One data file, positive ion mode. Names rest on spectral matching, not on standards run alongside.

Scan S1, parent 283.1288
intense at m/z 269.1130 [C12H17N2O5+ loss of CH2], 134.0965 [C9H12N+].
moderate at m/z 197.1285 [C10H17N2O2+ loss of C3H2O3], 195.1134 [C10H15N2O2+ loss of C3H4O3], 136.0758 [C8H10NO+], 85.0649 [C5H9O+], 84.0809 [C5H10N+], 70.0654 [C4H8N+].
faint at m/z 270.1163, 237.1234 [C12H17N2O3+ loss of CH2O2], 178.0867 [C10H12NO2+], 177.1028 [C10H13N2O+], 176.1072 [C11H14NO+], 147.0439 [C9H7O2+], 130.0859 [C6H12NO2+], 120.0807 [C8H10N+], 112.0756 [C6H10NO+], 111.0553 [C5H7N2O+], 100.0758 [C5H10NO+], 89.0597 [C4H9O2+], 86.0966 [C5H12N+], 72.0808 [C4H10N+], 67.0546 [C5H7+].
Tentative composition C13H19N2O5+. tR 2.5 min.

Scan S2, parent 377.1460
intense at m/z 377.1458 [precursor], 243.0877 [C12H11N4O2+ from *n1c2nc(=O)[nH]c(=O)c-2nc2cc(C)c(C)cc21].
moderate at m/z 69.0339 [C4H5O+].
faint at m/z 359.1340 [C17H19N4O5+ loss of H2O], 244.0913, 216.0770 [C11H10N3O2+], 172.0870 [C10H10N3+], 99.0441 [C5H7O2+], 81.0337 [C5H5O+], 75.0444 [C3H7O2+], 71.0495 [C4H7O+], 71.0131 [C3H3O2+], 61.0289 [C2H5O2+], 57.0340 [C3H5O+].
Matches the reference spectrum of Riboflavin. Formula C17H20N4O6, ion [M+H]+, structure Cc1cc2nc3c(=O)[nH]c(=O)nc-3n(CC(O)C(O)C(O)CO)c2cc1C. tR 2.5 min.

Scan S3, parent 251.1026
intense at m/z 237.0870 [C11H13N2O4+ loss of CH2].
moderate at m/z 251.1028 [precursor], 209.0922 [C10H13N2O3+ loss of C2H2O].
faint at m/z 238.0905, 233.0949, 210.1104, 207.0767, 205.0504 [C11H9O4+ loss of CH6N2], 86.0964, 84.0808 [C5H10N+], 70.0654 [C4H8N+].
Ion C12H15N2O4+, likely [M+H]+ of C12H14N2O4; structure open. tR 2.5 min.

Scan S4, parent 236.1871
intense at m/z 236.1875 [precursor], 177.1388 [C11H17N2+ loss of CH5N3].
moderate at m/z 219.1605 [C12H19N4+ loss of NH3].
faint at m/z 178.1420, 162.1124, 129.1024, 86.0966 [C5H12N+], 84.0809 [C5H10N+].
Ion formula C12H22N5+; adduct and structure open. tR 2.5 min.

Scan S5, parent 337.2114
intense at m/z 192.1383 [C12H18NO+].
moderate at m/z 337.2117 [precursor], 174.1278 [C12H16N+], 120.0808 [C8H10N+].
faint at m/z 193.1419, 181.0973, 84.0809 [C5H10N+].
Ion C18H29N2O4+, likely [M+H]+ of C18H28N2O4; structure open. tR 2.5 min.

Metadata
Organism: Homo sapiens
Instrument: Q Exactive
Study design: Human stool samples were stored either dry or in buffer to optimise fecal metabolomics sample handling. Paired samples from the same specimens were compared between the two storage conditions, alongside blanks, washes and standard mixes.
Material: stool
Treatment: stored dry (no buffer)
Method: C18 RP UHPLC positive, Q Exactive
Data set: Neurogerm Core buffer-stored samples.
MassIVE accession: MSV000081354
